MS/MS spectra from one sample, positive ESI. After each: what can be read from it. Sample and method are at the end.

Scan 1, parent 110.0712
- Big peaks (over 30%): 83.060 [C4H7N2+ (HCN lost)], 93.045 [C5H5N2+ (NH3 lost)], 110.071 [C5H8N3+ precursor]
- Mid-size peaks (10 to 30%): 56.049 [C3H6N+ (C2H2N2 lost)]
- Small peaks (up to 10%): 45.949, 82.053, 82.109
Result: Ion formula C5H8N3+; adduct and structure open. May be an in-source fragment. tR 17.0 min. Energy setting: 50.

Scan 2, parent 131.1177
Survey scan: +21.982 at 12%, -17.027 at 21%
- Big peaks (over 30%): 46.029 [CH4NO+ (C5H11N lost)], 69.070 [C5H9+ (CH6N2O lost)], 85.084, 86.096 [C5H12N+ (CH3NO lost)], 103.054, 114.091 [C6H12NO+ (NH3 lost)]
- Mid-size peaks (10 to 30%): 58.029 [C2H4NO+ (C4H11N lost)], 72.081 [C4H10N+ (C2H5NO lost)], 131.117 [C6H15N2O+ precursor]
Result: Likely formula C6H14N2O ([M+H]+, ion C6H15N2O+). tR 17.0 min. Energy setting: 50.
Possible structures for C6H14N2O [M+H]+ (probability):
  N-(5-aminopentyl)formamide, NCCCCCNC=O 45%
  other 55%

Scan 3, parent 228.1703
- Big peaks (over 30%): 70.065 [C4H8N+ (C7H14N2O2 lost)], 72.081 [C4H10N+ (C7H12N2O2 lost)], 84.081 [C5H10N+ (C6H12N2O2 lost)], 112.076 [C6H10NO+ (C5H12N2O lost)], 183.113 [C9H15N2O2+ (C2H7N lost)], 211.144 [C11H19N2O2+ (NH3 lost)]
- Mid-size peaks (10 to 30%): 99.092 [C5H11N2+ (C6H11NO2 lost)], 127.086 [C6H11N2O+ (C5H11NO lost)]
Result: Ion formula C11H22N3O2+; adduct and structure open. tR 17.0 min. Energy setting: 50.

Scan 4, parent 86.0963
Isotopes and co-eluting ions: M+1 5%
- Big peaks (over 30%): 86.096 [C5H12N+ precursor]
- Mid-size peaks (10 to 30%): 44.049 [C2H6N+ (C3H6 lost)], 69.070 [C5H9+ (NH3 lost)]
- Small peaks (up to 10%): 41.039 [C3H5+ (C2H7N lost)], 42.034 [C2H4N+ (C3H8 lost)], 43.054 [C3H7+ (C2H5N lost)], 57.057, 58.065
Result: Ion formula C5H12N+; adduct and structure open. tR 17.0 min. Energy setting: 50.

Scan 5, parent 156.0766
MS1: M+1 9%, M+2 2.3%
- Big peaks (over 30%): 110.071 [C5H8N3+ histidine immonium]
- Mid-size peaks (10 to 30%): 83.060 [C4H7N2+ (C2H3NO2 lost)]
- Small peaks (up to 10%): 82.052, 93.045 [C5H5N2+ (CH5NO2 lost)], 95.060 [C5H7N2+ (CH3NO2 lost)], 156.076 [C6H10N3O2+ precursor]
Result: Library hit: histidine; C6H9N3O2; [M+H]+; NC(Cc1cnc[nH]1)C(=O)O. tR 17.0 min. Energy setting: 50.

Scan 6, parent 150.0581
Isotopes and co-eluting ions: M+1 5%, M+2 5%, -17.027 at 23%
- Big peaks (over 30%): 56.049 [C3H6N+ (C2H6O2S lost)], 61.011 [C2H5S+ (C3H7NO2 lost)], 104.053 [C4H10NS+ (CH2O2 lost)]
- Mid-size peaks (10 to 30%): 102.055 [C4H8NO2+ (CH4S lost)], 133.032 [C5H9O2S+ (NH3 lost)]
- Small peaks (up to 10%): 60.912, 74.024, 119.028
Result: Methionine, C5H11NO2S, [M+H]+, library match (level 2). SMILES CSCCC(N)C(=O)O Regioisomers cannot be ruled out by MS2. tR 17.0 min. Energy setting: 50.

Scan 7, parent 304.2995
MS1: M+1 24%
- Big peaks (over 30%): 58.065 [C3H8N+], 91.054 [C7H7+], 304.300 [C21H38N+ precursor]
- Mid-size peaks (10 to 30%): 212.238 [C14H30N+ (C7H8 lost)]
- Small peaks (up to 10%): 70.065, 122.950
Result: Ion formula C21H38N+; adduct and structure open. Likely class: Benzene and substituted derivatives. tR 17.0 min. Energy setting: 50.

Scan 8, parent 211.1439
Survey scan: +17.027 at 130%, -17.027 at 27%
- Big peaks (over 30%): 70.065 [C4H8N+ (C7H11NO2 lost)], 98.060 [C5H8NO+ (C6H11NO lost)]
- Mid-size peaks (10 to 30%): 72.081 [C4H10N+ (C7H9NO2 lost)], 111.055 [C5H7N2O+ (C6H12O lost)], 126.055 [C6H8NO2+ (C5H11N lost)], 194.854, 202.086, 211.144 [C11H19N2O2+ precursor]
Result: Ion formula C11H19N2O2+; adduct and structure open. Likely class: Carboxylic acids and derivatives. tR 17.0 min. Energy setting: 50.

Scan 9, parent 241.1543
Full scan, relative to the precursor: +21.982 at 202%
- Big peaks (over 30%): 70.065 [C4H8N+ (C8H13NO3 lost)], 72.081 [C4H10N+ (C8H11NO3 lost)], 82.065 [C5H8N+ (C7H13NO3 lost)]
- Mid-size peaks (10 to 30%): 53.938, 54.935, 189.099
Result: Ion formula C12H21N2O3+; adduct and structure open. tR 17.0 min. Energy setting: 50.

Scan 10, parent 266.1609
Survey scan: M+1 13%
- Big peaks (over 30%): 84.081 [C5H10N+ (C7H10N4O2 lost)], 110.071 [C5H8N3+ (C7H12N2O2 lost)]
- Mid-size peaks (10 to 30%): 83.060 [C4H7N2+ (C8H13N3O2 lost)], 129.102 [C6H13N2O+ (C6H7N3O lost)], 231.124 [C12H15N4O+ (H2O + NH3 lost)], 249.134 [C12H17N4O2+ (NH3 lost)]
- Small peaks (up to 10%): 56.050, 81.045, 82.052, 93.045 [C5H5N2+ (C7H15N3O2 lost)], 95.060 [C5H7N2+ (C7H13N3O2 lost)], 166.062, 176.119 [C10H14N3+ (C2H6N2O2 lost)], 221.140, 248.150, 266.160 [C12H20N5O2+ precursor]
Result: Ion formula C12H20N5O2+; adduct and structure open. Likely class: Carboxylic acids and derivatives. tR 17.0 min. Energy setting: 50.

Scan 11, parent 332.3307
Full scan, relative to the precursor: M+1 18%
- Big peaks (over 30%): 58.065 [C3H8N+], 91.054 [C7H7+], 332.331 [C23H42N+ precursor]
- Mid-size peaks (10 to 30%): 240.269 [C16H34N+ (C7H8 lost)]
- Small peaks (up to 10%): 93.078, 102.065
Result: Ion formula C23H42N+; adduct and structure open. tR 17.0 min. Energy setting: 50.

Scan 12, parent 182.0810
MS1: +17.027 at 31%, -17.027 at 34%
- Big peaks (over 30%): 68.094, 91.054 [C7H7+ benzyl/tropylium], 109.076, 119.049 [C8H7O+ (CH5NO2 lost)], 123.044 [C7H7O2+ (C2H5NO lost)], 136.076 [C8H10NO+ tyrosine immonium]
Result: Tyrosine, NC(Cc1ccc(O)cc1)C(=O)O; C9H11NO3, [M+H]+. No standard was run. tR 17.0 min. Energy setting: 50.
Possible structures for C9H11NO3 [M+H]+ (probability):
  Tyrosine, NC(Cc1ccc(O)cc1)C(=O)O 92%
  other 8%

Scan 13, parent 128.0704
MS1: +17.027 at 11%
- Big peaks (over 30%): 55.054 [C4H7+ (C2H3NO2 lost)], 82.065 [C5H8N+ (CH2O2 lost)]
- Mid-size peaks (10 to 30%): 70.065 [C4H8N+ (C2H2O2 lost)], 84.081 [C5H10N+ (CO2 lost)], 100.076 [C5H10NO+ (CO lost)], 128.071 [C6H10NO2+ precursor]
Result: Ion formula C6H10NO2+; adduct and structure open. tR 17.0 min. Energy setting: 50.
Possible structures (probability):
  O=C(O)C1=NCCCC1 as [M+H]+ 31%
  Isoguvacine, O=C(O)C1=CCNCC1 as [M+H]+ 7%
  O=C(O)C1CCC(O)CN1 as [M+H-H2O]+ 4%
  4-Methylene-proline, C=C1CNC(C(=O)O)C1 as [M+H]+ 4%
  other 54%

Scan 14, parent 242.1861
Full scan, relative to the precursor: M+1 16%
- Big peaks (over 30%): 84.081 [C5H10N+ (C7H14N2O2 lost)], 86.097 [C5H12N+ (C7H12N2O2 lost)], 113.108 [C6H13N2+ (C6H11NO2 lost)], 141.102 [C7H13N2O+ (C5H11NO lost)], 197.165 [C11H21N2O+ (CH3NO lost)], 225.160 [C12H21N2O2+ (NH3 lost)]
- Mid-size peaks (10 to 30%): 85.039 [C3H5N2O+ (C9H19NO lost)], 112.075 [C6H10NO+ (C6H14N2O lost)]
Result: Likely formula C12H23N3O2 ([M+H]+, ion C12H24N3O2+). tR 17.0 min. Energy setting: 50.
Possible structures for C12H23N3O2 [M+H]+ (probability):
  3-(4-aminobutyl)-6-(2-methylpropyl)piperazine-2,5-dione, CC(C)CC1NC(=O)C(CCCCN)NC1=O 34%
  3-(4-aminobutyl)-6-[(2S)-butan-2-yl]piperazine-2,5-dione, CCC(C)C1NC(=O)C(CCCCN)NC1=O (in silico) 12%
  other 54%

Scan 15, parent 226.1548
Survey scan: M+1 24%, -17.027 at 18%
- Big peaks (over 30%): 70.065 [C4H8N+ (C7H12N2O2 lost)], 125.071 [C6H9N2O+ (C5H11NO lost)], 209.128 [C11H17N2O2+ (NH3 lost)], 226.154 [C11H20N3O2+ precursor]
- Mid-size peaks (10 to 30%): 80.990, 84.081 [C5H10N+ (C6H10N2O2 lost)]
Result: Likely formula C11H19N3O2 ([M+H]+, ion C11H20N3O2+). Likely class: Carboxylic acids and derivatives. tR 17.0 min. Energy setting: 50.
Possible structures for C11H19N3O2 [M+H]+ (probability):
  NCCCCC1NC(=O)C2CCCN2C1=O 30%
  other 70%

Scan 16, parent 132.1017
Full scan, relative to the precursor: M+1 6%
- Big peaks (over 30%): 86.096 [C5H12N+ (CH2O2 lost)]
- Mid-size peaks (10 to 30%): 44.049 [C2H6N+ (C4H8O2 lost)], 57.033
- Small peaks (up to 10%): 41.039 [C3H5+ (C3H9NO2 lost)], 43.054 [C3H7+ (C3H7NO2 lost)], 56.050, 58.029, 68.049, 69.070 [C5H9+ (CH5NO2 lost)], 86.060, 132.102 [C6H14NO2+ precursor]
Result: C6H13NO2, [M+H]+: Leucine or an isomer (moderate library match). C(C)(C)CC(N)C(=O)O Ambiguous: Norleucine (CCCCC(N)C(=O)O) fits too. tR 17.1 min. Energy setting: 50.

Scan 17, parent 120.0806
- Big peaks (over 30%): 103.054 [C8H7+ (NH3 lost)], 120.081 [C8H10N+ precursor]
- Mid-size peaks (10 to 30%): 56.049 [C3H6N+ (C5H4 lost)], 74.060, 93.070 [C7H9+ (HCN lost)]
- Small peaks (up to 10%): 42.034, 57.033, 77.038 [C6H5+ (C2H5N lost)], 91.054 [C7H7+ (CH3N lost)], 95.049, 102.055, 105.045
Result: Ion formula C8H10N+; adduct and structure open. May be an in-source fragment. tR 17.1 min. Energy setting: 50.

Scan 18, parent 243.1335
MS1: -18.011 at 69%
- Big peaks (over 30%): 84.081 [C5H10N+ (C6H9NO4 lost)], 98.097 [C6H12N+ (C5H7NO4 lost)]
- Mid-size peaks (10 to 30%): 84.044 [C4H6NO+ (C7H13NO3 lost)], 98.060 [C5H8NO+ (C6H11NO3 lost)], 184.175, 226.255
Result: Ion formula C11H19N2O4+; adduct and structure open. tR 17.1 min. Energy setting: 50.

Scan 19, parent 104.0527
- Big peaks (over 30%): 56.049 [C3H6N+ (CH4S lost)], 61.011 [C2H5S+ (C2H5N lost)]
- Small peaks (up to 10%): 57.033, 58.065 [C3H8N+ (CH2S lost)], 72.890, 86.060, 87.044
Result: Ion formula C4H10NS+; adduct and structure open. May be an in-source fragment. tR 17.1 min. Energy setting: 50.

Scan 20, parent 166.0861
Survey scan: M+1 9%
- Big peaks (over 30%): 120.081 [C8H10N+ (CH2O2 lost)]
- Mid-size peaks (10 to 30%): 103.054 [C8H7+ (CH5NO2 lost)]
- Small peaks (up to 10%): 79.054 [C6H7+ (C3H5NO2 lost)], 93.070 [C7H9+ (C2H3NO2 lost)], 107.049 [C7H7O+ (C2H5NO lost)], 131.049 [C9H7O+ (H2O + NH3 lost)]
Result: [M+H]+ of Phenylalanine (C9H11NO2); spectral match. NC(Cc1ccccc1)C(=O)O. tR 17.1 min. Energy setting: 50.

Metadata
Species: Escherichia coli
Instrument: Thermo Orbitrap Exploris 240
Time: 2 h
Material: culture supernatant
Strain: clinical isolate
Treatment: untreated growth control
Dataset: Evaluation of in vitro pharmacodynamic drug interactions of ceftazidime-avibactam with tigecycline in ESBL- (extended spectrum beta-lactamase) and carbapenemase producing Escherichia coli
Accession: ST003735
